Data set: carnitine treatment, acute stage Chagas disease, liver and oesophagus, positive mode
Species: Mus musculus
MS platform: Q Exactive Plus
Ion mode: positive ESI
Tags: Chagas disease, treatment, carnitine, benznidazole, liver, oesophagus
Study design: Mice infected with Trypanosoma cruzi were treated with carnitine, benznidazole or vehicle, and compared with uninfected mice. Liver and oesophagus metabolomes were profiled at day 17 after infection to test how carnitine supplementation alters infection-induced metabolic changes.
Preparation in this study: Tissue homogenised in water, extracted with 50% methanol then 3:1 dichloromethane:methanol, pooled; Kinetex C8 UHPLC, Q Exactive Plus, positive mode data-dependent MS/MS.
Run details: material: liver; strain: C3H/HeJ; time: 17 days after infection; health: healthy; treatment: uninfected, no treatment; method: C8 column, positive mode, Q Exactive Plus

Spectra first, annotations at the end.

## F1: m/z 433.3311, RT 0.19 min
55.0550 (296) (C4H7+)
57.0705 (512) (C4H9+)
67.0548 (550) (C5H7+)
69.0705 (540) (C5H9+)
71.0862 (252)
79.0547 (262) (C6H7+)
81.0703 (1000) (C6H9+)
83.0860 (420) (C6H11+)
85.0651 (71)
85.1016 (141)
89.0599 (74)
91.0545 (125) (C7H7+)
93.0703 (324) (C7H9+)
95.0858 (945) (C7H11+)
97.1018 (264)
98.9842 (486)
105.0700 (143) (C8H9+)
107.0859 (384) (C8H11+)
109.1011 (645) (C8H13+)
111.1172 (86)
117.0701 (110) (C9H9+)
119.0856 (311) (C9H11+)
121.1016 (98) (C9H13+)
123.1169 (367) (C9H15+)
131.0857 (99) (C10H11+)
135.0806 (81) (C9H11O+)
135.1168 (126) (C10H15+)
143.0855 (118) (C11H11+)
145.1006 (146) (C11H13+)
147.1165 (88) (C11H15+)
149.1323 (120) (C11H17+)
155.0697 (74)
159.1170 (91) (C12H15+)
163.1472 (72)
173.0960 (79)
175.1108 (70)
## F2: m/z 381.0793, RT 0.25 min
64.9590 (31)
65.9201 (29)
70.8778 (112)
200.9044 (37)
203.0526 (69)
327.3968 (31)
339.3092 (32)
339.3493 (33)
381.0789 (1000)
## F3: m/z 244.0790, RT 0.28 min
58.0658 (25) (C3H8N+ loss of C5H7NaO6)
70.0657 (54) (C4H8N+ loss of C4H7NaO6)
72.0813 (26) (C4H10N+ loss of C4H5NaO6)
84.0811 (53) (C5H10N+ loss of C3H5NaO6)
100.0759 (85) (C5H10NO+ loss of C3H5NaO5)
102.0917 (53) (C5H12NO+ loss of C3H3NaO5)
104.1072 (159) (C5H14NO+ loss of C3HNaO5)
112.0507 (314)
117.1021 (46)
124.0369 (20) (C4H7NNaO2+ loss of C4H8O4)
143.0312 (29) (C4H8NaO4+ loss of C4H7NO2)
175.1183 (16)
184.9375 (20)
203.0524 (113) (C6H12NaO6+ loss of C2H3N)
226.0682 (148) (C8H13NNaO5+ loss of H2O)
244.0786 (1000) (precursor)
## F4: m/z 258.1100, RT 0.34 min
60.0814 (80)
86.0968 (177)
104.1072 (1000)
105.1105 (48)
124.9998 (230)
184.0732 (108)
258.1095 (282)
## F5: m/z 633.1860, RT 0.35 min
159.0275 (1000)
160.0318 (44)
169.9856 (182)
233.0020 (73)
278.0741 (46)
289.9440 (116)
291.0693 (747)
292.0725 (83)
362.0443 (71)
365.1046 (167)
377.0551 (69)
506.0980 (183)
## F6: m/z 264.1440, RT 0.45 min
60.0814 (83) (C3H10N+)
67.0548 (130) (C5H7+ loss of C6H15NO6)
69.0705 (114) (C5H9+ loss of C6H13NO6)
70.0657 (143) (C4H8N+ loss of C7H14O6)
81.0452 (117)
81.0704 (153) (C6H9+ loss of C5H13NO6)
84.0811 (75) (C5H10N+ loss of C6H12O6)
85.0288 (756) (C4H5O2+ loss of C7H17NO4)
86.0605 (126) (C4H8NO+ loss of C7H14O5)
86.0968 (392) (C5H12N+ loss of C6H10O6)
87.0319 (194)
88.0397 (88) (C3H6NO2+ loss of C8H16O4)
95.0859 (149) (C7H11+ loss of C4H11NO6)
98.0968 (107) (C6H12N+ loss of C5H10O6)
98.9757 (199)
104.0709 (141) (C4H10NO2+ loss of C7H12O4)
114.0550 (78) (C5H8NO2+ loss of C6H14O4)
118.0863 (191) (C5H12NO2+ loss of C6H10O4)
122.0713 (962)
131.0577 (202)
132.1019 (77) (C6H14NO2+ loss of C5H8O4)
144.0477 (280)
146.0808 (90) (C6H12NO3+ loss of C5H10O3)
182.1174 (252) (C10H16NO2+ loss of CH6O4)
200.1279 (833) (C10H18NO3+ loss of CH2O2 + H2O)
201.1315 (82)
216.1420 (98)
218.1383 (219) (C10H20NO4+ loss of CH2O2)
228.1226 (584) (C11H18NO4+ loss of 2 H2O)
229.1251 (76)
245.2271 (99)
246.1331 (1000) (C11H20NO5+ loss of H2O)
247.1368 (142)
262.1452 (127)
262.1651 (197)
264.1442 (79) (precursor)
## F7: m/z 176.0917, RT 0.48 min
55.0549 (59) (C4H7+ loss of C3H7NO4)
56.0501 (120) (C3H6N+ loss of C4H8O4)
56.9655 (66)
58.9957 (57)
60.0451 (55) (C2H6NO+ loss of C5H8O3)
70.0657 (254) (C4H8N+ loss of C3H6O4)
72.0813 (485) (C4H10N+ loss of C3H4O4)
84.0448 (1000) (C4H6NO+ loss of C3H8O3)
84.0812 (100) (C5H10N+ loss of C2H4O4)
85.0288 (97) (C4H5O2+ loss of C3H9NO2)
86.0063 (82)
91.0546 (82)
104.0708 (56) (C4H10NO2+ loss of C3H4O2)
105.0701 (79)
112.0216 (84)
112.0759 (66) (C6H10NO+ loss of CH2O2 + H2O)
113.0710 (68)
116.0705 (66) (C5H10NO2+ loss of C2H4O2)
118.0863 (128) (C5H12NO2+ loss of C2H2O2)
120.0810 (52)
128.1069 (84)
129.1020 (117)
130.0323 (142)
130.0499 (309) (C5H8NO3+ loss of C2H6O)
130.0648 (147)
130.0863 (345) (C6H12NO2+ loss of CH2O2)
132.0444 (81)
132.0806 (125)
149.0122 (113)
158.0598 (93)
158.0954 (54)
159.0761 (91)
160.0754 (585)
161.0793 (52)
172.9523 (105)
176.0910 (85) (precursor)
## F8: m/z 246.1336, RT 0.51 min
55.0549 (106) (C4H7+ loss of C7H13NO5)
60.0815 (83) (C3H10N+ loss of C8H10O5)
67.0422 (71)
67.0548 (65) (C5H7+ loss of C6H13NO5)
69.0340 (68) (C4H5O+ loss of C7H15NO4)
69.0704 (82) (C5H9+ loss of C6H11NO5)
70.0657 (478) (C4H8N+ loss of C7H12O5)
72.0813 (1000) (C4H10N+ loss of C7H10O5)
81.0703 (83) (C6H9+ loss of C5H11NO5)
84.0448 (560) (C4H6NO+ loss of C7H14O4)
84.0812 (326) (C5H10N+ loss of C6H10O5)
85.0288 (364) (C4H5O2+ loss of C7H15NO3)
86.0968 (568) (C5H12N+ loss of C6H8O5)
87.0319 (168)
91.0547 (68) (C7H7+ loss of C4H13NO5)
98.0966 (101) (C6H12N+ loss of C5H8O5)
112.0506 (97)
113.0347 (469)
114.0549 (70) (C5H8NO2+ loss of C6H12O3)
116.0708 (104) (C5H10NO2+ loss of C6H10O3)
118.0863 (426) (C5H12NO2+ loss of C6H8O3)
129.1024 (79)
130.0498 (146) (C5H8NO3+ loss of C6H12O2)
131.0577 (130)
132.0656 (148) (C5H10NO3+ loss of C6H10O2)
143.0269 (73)
147.0762 (79)
156.1018 (97) (C8H14NO2+ loss of C3H6O3)
182.1173 (148) (C10H16NO2+ loss of CH2O2 + H2O)
184.0967 (117) (C9H14NO3+ loss of C2H6O2)
200.1279 (405) (C10H18NO3+ loss of CH2O2)
218.1380 (83) (C10H20NO4+ loss of CO)
228.1224 (432) (C11H18NO4+ loss of H2O)
230.1014 (91)
230.1377 (94)
246.1328 (661) (precursor)
## F9: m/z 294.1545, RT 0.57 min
55.0549 (351) (C4H7+)
57.0706 (154) (C4H9+)
67.0548 (523) (C5H7+)
69.0341 (129) (C4H5O+)
69.0704 (542) (C5H9+)
70.0657 (227) (C4H8N+)
72.0813 (183) (C4H10N+)
79.0546 (178) (C6H7+)
81.0703 (658) (C6H9+)
83.0859 (384) (C6H11+)
84.0449 (135) (C4H6NO+)
84.0812 (151) (C5H10N+)
85.0288 (197) (C4H5O2+)
86.0968 (542) (C5H12N+)
88.0396 (186) (C3H6NO2+)
91.0545 (162) (C7H7+)
93.0702 (225) (C7H9+)
95.0858 (556) (C7H11+ loss of C5H13NO7)
97.0286 (169) (C5H5O2+ loss of C7H19NO5)
97.1013 (305) (C7H13+ loss of C5H11NO7)
107.0858 (153) (C8H11+ loss of C4H13NO7)
109.1014 (319) (C8H13+ loss of C4H11NO7)
119.0855 (155) (C9H11+ loss of C3H13NO7)
120.0809 (279) (C8H10N+ loss of C4H14O7)
121.1014 (146) (C9H13+ loss of C3H11NO7)
123.1169 (185) (C9H15+ loss of C3H9NO7)
128.1070 (204) (C7H14NO+ loss of C5H10O6)
132.1018 (389) (C6H14NO2+ loss of C6H10O5)
133.1007 (155) (C10H13+ loss of C2H11NO7)
147.1166 (146) (C11H15+ loss of CH9NO7)
174.1120 (147) (C8H16NO3+ loss of C4H8O4)
230.1383 (356) (C11H20NO4+ loss of CH2O2 + H2O)
245.2256 (410)
258.1326 (367)
263.2369 (424)
276.1434 (1000) (C12H22NO6+ loss of H2O)
## F10: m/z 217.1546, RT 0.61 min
55.0549 (93) (C4H7+ loss of C6H14N2O3)
60.0450 (103) (C2H6NO+ loss of C8H15NO2)
60.0814 (76) (C3H10N+ loss of C7H11NO3)
70.0657 (108) (C4H8N+ loss of C6H13NO3)
72.0813 (1000) (C4H10N+ loss of C6H11NO3)
74.0605 (41) (C3H8NO+ loss of C7H13NO2)
84.0812 (132) (C5H10N+ loss of C5H11NO3)
85.0288 (144) (C4H5O2+ loss of C6H16N2O)
86.0968 (122) (C5H12N+ loss of C5H9NO3)
98.0603 (75) (C5H8NO+ loss of C5H13NO2)
99.0443 (114) (C5H7O2+ loss of C5H14N2O)
112.0758 (67) (C6H10NO+ loss of C4H11NO2)
114.0551 (56) (C5H8NO2+ loss of C5H13NO)
126.0913 (49) (C7H12NO+ loss of C3H9NO2)
132.1018 (51) (C6H14NO2+ loss of C4H7NO)
136.9310 (59)
154.9414 (151)
170.1173 (57) (C9H16NO2+ loss of CH5NO)
172.9522 (300)
190.9633 (69)
195.9688 (41)
198.1125 (66)
200.1279 (167) (C10H18NO3+ loss of NH3)
217.1541 (145) (precursor)
## F11: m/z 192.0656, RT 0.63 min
58.0658 (128)
67.0548 (98) (C5H7+ loss of C5H3NO3)
70.0657 (80)
72.0813 (135)
79.0547 (131) (C6H7+ loss of C4H3NO3)
81.0703 (107)
84.0812 (80)
86.0968 (94)
91.0545 (175) (C7H7+ loss of C3H3NO3)
93.0702 (103) (C7H9+ loss of C3HNO3)
94.0654 (296) (C6H8N+ loss of C4H2O3)
95.0857 (74)
99.0080 (114) (C4H3O3+ loss of C6H7N)
103.0545 (125) (C8H7+ loss of C2H3NO3)
104.0496 (124) (C7H6N+ loss of C3H4O3)
105.0701 (160) (C8H9+ loss of C2HNO3)
105.9631 (300)
107.0494 (169) (C7H7O+ loss of C3H3NO2)
107.9601 (193)
109.0649 (71) (C7H9O+ loss of C3HNO2)
117.0700 (73) (C9H9+ loss of CHNO3)
118.0652 (116) (C8H8N+ loss of C2H2O3)
120.0808 (220) (C8H10N+ loss of C2O3)
132.0443 (181) (C8H6NO+ loss of C2H4O2)
135.0440 (385) (C8H7O2+ loss of C2H3NO)
146.0598 (1000) (C9H8NO+ loss of CH2O2)
146.0962 (208)
147.0634 (88)
148.0756 (148) (C9H10NO+ loss of CO2)
149.9526 (83)
150.0547 (182) (C8H8NO2+ loss of C2H2O)
152.0705 (83)
170.9139 (73)
174.0547 (261) (C10H8NO2+ loss of H2O)
188.9246 (137)
192.0650 (185) (precursor)
## F12: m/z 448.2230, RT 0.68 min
56.0502 (308) (C3H6N+)
60.0449 (74) (C2H6NO+)
61.0113 (196) (C2H5S+)
70.0657 (470) (C4H8N+)
72.0814 (165) (C4H10N+)
81.0339 (80) (C5H5O+)
83.0608 (140) (C4H7N2+)
84.0448 (717) (C4H6NO+)
84.0812 (796) (C5H10N+)
86.0967 (187) (C5H12N+)
97.0288 (187) (C5H5O2+)
98.0604 (157) (C5H8NO+)
101.0712 (518) (C4H9N2O+)
102.0551 (98) (C4H8NO2+)
104.0531 (449) (C4H10NS+)
112.0507 (459) (C4H6N3O+)
120.0808 (280) (C8H10N+)
126.0220 (71) (C2H8NO3S+)
129.0655 (75) (C5H9N2O2+)
129.1022 (587) (C6H13N2O+)
130.0864 (193) (C6H12NO2+)
136.0617 (206) (C5H6N5+)
146.0633 (215) (C6H12NOS+)
147.1124 (206) (C6H15N2O2+)
152.0566 (370)
153.0404 (135)
166.0864 (132) (C9H12NO2+)
174.0587 (129) (C7H12NO2S+)
239.1495 (72)
240.1334 (91)
257.1601 (130) (C11H21N4O3+ loss of C7H13NO3S)
258.1442 (181)
275.1707 (97)
302.1157 (70)
330.2127 (182) (C14H28N5O4+ loss of C4H6O2S)
448.2216 (1000) (precursor)
## F13: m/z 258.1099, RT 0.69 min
60.0814 (89) (C3H10N+ loss of C7H11KO4)
70.0657 (79) (C4H8N+ loss of C6H13KO4)
72.0813 (65) (C4H10N+ loss of C6H11KO4)
84.0448 (52) (C4H6NO+ loss of C6H15KO3)
84.0812 (90) (C5H10N+ loss of C5H11KO4)
86.0968 (243) (C5H12N+ loss of C5H9KO4)
104.1072 (1000) (C5H14NO+ loss of C5H7KO3)
105.1105 (40)
124.9998 (236) (C4H6KO2+ loss of C6H15NO2)
184.0731 (98) (C7H15KNO2+ loss of C3H6O2)
256.2632 (50)
258.1095 (281) (precursor)
## F14: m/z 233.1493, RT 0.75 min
55.0549 (150) (C4H7+ loss of C6H14N2O4)
56.0501 (160) (C3H6N+ loss of C7H15NO4)
56.9654 (108)
69.0341 (104) (C4H5O+ loss of C6H16N2O3)
69.0704 (168) (C5H9+ loss of C5H12N2O4)
70.0657 (461) (C4H8N+ loss of C6H13NO4)
71.0497 (137) (C4H7O+ loss of C6H14N2O3)
72.0813 (1000) (C4H10N+ loss of C6H11NO4)
74.0606 (440) (C3H8NO+ loss of C7H13NO3)
79.0548 (117) (C6H7+ loss of C4H14N2O4)
81.0339 (161) (C5H5O+ loss of C5H16N2O3)
81.0704 (123) (C6H9+ loss of C4H12N2O4)
84.0447 (112) (C4H6NO+ loss of C6H15NO3)
84.0812 (372) (C5H10N+ loss of C5H11NO4)
85.0288 (973) (C4H5O2+ loss of C6H16N2O2)
86.0968 (945) (C5H12N+ loss of C5H9NO4)
91.0545 (156) (C7H7+ loss of C3H14N2O4)
97.0288 (125) (C5H5O2+ loss of C5H16N2O2)
98.9755 (225)
105.0701 (159) (C8H9+ loss of C2H12N2O4)
113.9638 (130)
116.0706 (215) (C5H10NO2+ loss of C5H11NO2)
118.0863 (168) (C5H12NO2+ loss of C5H9NO2)
120.0809 (106) (C8H10N+ loss of C2H11NO4)
134.0811 (572) (C5H12NO3+ loss of C5H9NO)
158.9967 (111)
170.9140 (211)
188.9245 (353)
193.9299 (563)
200.0440 (233)
209.0493 (136)
211.9408 (391)
214.1068 (192)
214.1424 (127)
216.1223 (301) (C10H18NO4+ loss of NH3)
233.1518 (163) (precursor)
## F15: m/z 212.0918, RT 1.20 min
55.0549 (506) (C4H7+ loss of C6H7NO4)
56.9655 (566)
57.0706 (301) (C4H9+ loss of C6H5NO4)
67.0548 (461) (C5H7+ loss of C5H7NO4)
69.0704 (442) (C5H9+ loss of C5H5NO4)
70.0657 (1000) (C4H8N+ loss of C6H6O4)
79.0548 (421) (C6H7+ loss of C4H7NO4)
81.0339 (409) (C5H5O+ loss of C5H9NO3)
81.0703 (654) (C6H9+ loss of C4H5NO4)
82.0656 (299) (C5H8N+ loss of C5H6O4)
83.0495 (294) (C5H7O+ loss of C5H7NO3)
84.0448 (312) (C4H6NO+ loss of C6H8O3)
84.0813 (447) (C5H10N+ loss of C5H4O4)
85.0289 (603) (C4H5O2+ loss of C6H9NO2)
86.0969 (674)
88.0759 (325) (C4H10NO+ loss of C6H4O3)
91.0545 (330) (C7H7+ loss of C3H7NO4)
93.0702 (352) (C7H9+ loss of C3H5NO4)
95.0496 (290) (C6H7O+ loss of C4H7NO3)
95.0858 (534) (C7H11+ loss of C3H3NO4)
98.0603 (501) (C5H8NO+ loss of C5H6O3)
98.9758 (406)
110.0603 (427) (C6H8NO+ loss of C4H6O3)
111.0442 (354) (C6H7O2+ loss of C4H7NO2)
114.0662 (314)
142.9818 (374)
154.9418 (293)
166.0859 (410) (C9H12NO2+ loss of CH2O2)
170.9136 (346)
172.9530 (443)
187.9166 (338)
188.9244 (569)
193.9300 (555)
194.0803 (333)
210.1120 (374)
212.0895 (334)
## F16: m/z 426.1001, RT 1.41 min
58.9957 (180) (C2H3S+)
70.0657 (293) (C4H8N+)
71.0134 (228) (C3H3O2+)
74.9905 (163) (C2H3OS+)
75.0268 (61) (C3H7S+)
76.0221 (1000) (C2H6NS+)
77.0061 (173) (C2H5OS+)
84.0448 (554) (C4H6NO+)
84.0812 (90) (C5H10N+)
85.0111 (201) (C4H5S+)
86.0063 (187) (C3H4NS+)
102.0375 (204) (C4H8NS+)
102.0553 (144) (C4H8NO2+)
116.0166 (335) (C4H6NOS+)
119.0163 (281) (C4H7O2S+)
130.0499 (253) (C5H8NO3+)
136.0618 (163)
142.0318 (194) (C6H8NOS+)
143.0271 (89) (C5H7N2OS+)
144.0113 (125) (C5H6NO2S+)
146.0271 (137) (C5H8NO2S+)
156.0653 (137) (C7H10NO3+)
162.0218 (449) (C5H8NO3S+)
170.0269 (58) (C7H8NO2S+)
179.0483 (963) (C5H11N2O3S+)
189.0327 (537) (C6H9N2O3S+)
205.0640 (236) (C7H13N2O3S+)
233.0590 (203) (C8H13N2O4S+ loss of C6H11NO4S)
245.0586 (93) (C9H13N2O4S+ loss of C5H11NO4S)
249.0535 (373) (C8H13N2O5S+ loss of C6H11NO3S)
297.0569 (111) (C9H17N2O5S2+ loss of C5H7NO3)
308.0905 (369) (C10H18N3O6S+ loss of C4H6O2S)
334.1044 (86)
351.0675 (83) (C12H19N2O6S2+ loss of C2H5NO2)
378.0958 (56) (C13H20N3O8S+ loss of CH4S)
426.0994 (91) (precursor)
## F17: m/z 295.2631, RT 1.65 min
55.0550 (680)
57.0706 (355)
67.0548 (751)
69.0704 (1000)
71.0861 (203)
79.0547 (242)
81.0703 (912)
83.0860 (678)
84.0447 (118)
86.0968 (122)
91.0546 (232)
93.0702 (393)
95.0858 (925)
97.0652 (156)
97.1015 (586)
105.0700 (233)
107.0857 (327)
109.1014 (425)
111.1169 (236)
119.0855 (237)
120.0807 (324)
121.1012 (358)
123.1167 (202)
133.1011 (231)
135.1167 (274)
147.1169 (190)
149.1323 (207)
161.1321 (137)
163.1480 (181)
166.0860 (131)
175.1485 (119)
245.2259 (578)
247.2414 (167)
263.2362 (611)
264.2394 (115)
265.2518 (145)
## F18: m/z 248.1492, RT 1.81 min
55.0549 (174) (C4H7+ loss of C7H15NO5)
56.9654 (265)
67.0548 (333) (C5H7+ loss of C6H15NO5)
69.0704 (197) (C5H9+ loss of C6H13NO5)
70.0657 (333) (C4H8N+ loss of C7H14O5)
72.0813 (237) (C4H10N+ loss of C7H12O5)
79.0547 (314) (C6H7+ loss of C5H15NO5)
81.0703 (469) (C6H9+ loss of C5H13NO5)
84.0811 (288) (C5H10N+ loss of C6H12O5)
84.9601 (241)
85.0288 (1000) (C4H5O2+ loss of C7H17NO3)
86.0968 (382) (C5H12N+ loss of C6H10O5)
91.0545 (282) (C7H7+ loss of C4H15NO5)
93.0702 (462) (C7H9+ loss of C4H13NO5)
95.0858 (408) (C7H11+ loss of C4H11NO5)
98.0967 (363) (C6H12N+ loss of C5H10O5)
107.0858 (244) (C8H11+ loss of C3H11NO5)
109.1013 (171) (C8H13+ loss of C3H9NO5)
121.1012 (360) (C9H13+ loss of C2H9NO5)
131.0013 (187)
135.1168 (277) (C10H15+ loss of CH7NO5)
149.1321 (198)
150.0546 (215) (C8H8NO2+ loss of C3H14O3)
158.9964 (218)
172.9527 (162)
173.0116 (159)
177.0068 (239)
189.0059 (195)
194.9438 (177)
201.0064 (262)
219.0169 (200)
230.1384 (635) (C11H20NO4+ loss of H2O)
246.1334 (249)
246.1693 (299)
246.2286 (192)
248.1483 (403) (precursor)

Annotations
F1 (433.3311): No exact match. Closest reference: Methyl Deoxycholate, COC(=O)CCC(C)C1CCC2C3CCC4CC(O)CCC4(C)C3CC(O)C12C ([M+H]+ 407.3156), shifted by +26.0157 (+C2H2). That gives C27H44O4 ([M+H]+). The link is tentative.
F2 (381.0793): Not annotated.
F3 (244.0790): C8H15NNaO6+; most likely C8H15NO6 as [M+Na]+. No structure assigned. Likely class: Organooxygen compounds.
Possible structures for C8H15NO6 [M+Na]+ (probability): N-acetylglucosamine, CC(=O)NC1C(O)OC(CO)C(O)C1O (8%) | N-Acetyl-D-Mannosamine, CC(=O)NC(C=O)C(O)C(O)C(O)CO (7%) | not listed (85%)
F4 (258.1100): No confident match or formula.
F5 (633.1860): Unknown.
F6 (264.1440): Fragments are those of a acylcarnitine. Mass fits CAR 4:0;O2, C11H21NO6, as [M+H]+.
F7 (176.0917): C7H14NO4+; most likely C7H13NO4 as [M+H]+. No structure assigned. Likely class: Carboxylic acids and derivatives.
Possible structures for C7H13NO4 [M+H]+ (probability): Poly(gamma-ethyl L-glutamate), CCOC(=O)CCC(N)C(=O)O (13%) | not listed (87%)
F8 (246.1336): Composition C11H20NO5+; not identified further. Likely class: Carboxylic acids and derivatives.
F9 (294.1545): C12H24NO7+; most likely C12H23NO7 as [M+H]+. No structure assigned.
F10 (217.1546): Composition C10H21N2O3+; not identified further.
F11 (192.0656): Composition C10H10NO3+; not identified further.
F12 (448.2230): C18H34N5O6S+; most likely C18H33N5O6S as [M+H]+. No structure assigned. Likely class: Polypeptides.
Possible structures for C18H33N5O6S [M+H]+ (probability): CSCCC(NC(C)=O)C(=O)NC(CCC(N)=O)C(=O)NC(CCCCN)C(=O)O (in silico) (19%) | not listed (81%)
F13 (258.1099): Formula C10H21NO4 ([M+K]+), rings plus double bonds: 1. No structure assigned.
F14 (233.1493): Composition C10H21N2O4+; not identified further.
F15 (212.0918): Ion formula probably C10H14NO4+.
F16 (426.1001): C14H24N3O8S2+; most likely C14H23N3O8S2 as [M+H]+. No structure assigned.
Possible structures for C14H23N3O8S2 [M+H]+ (probability): CSC(CC(=O)O)SCC(NC(=O)CCC(N)C(=O)O)C(=O)NCC(=O)O (in silico) (22%) | not listed (78%)
F17 (295.2631): Not annotated.
F18 (248.1492): Ion formula probably C11H22NO5+.
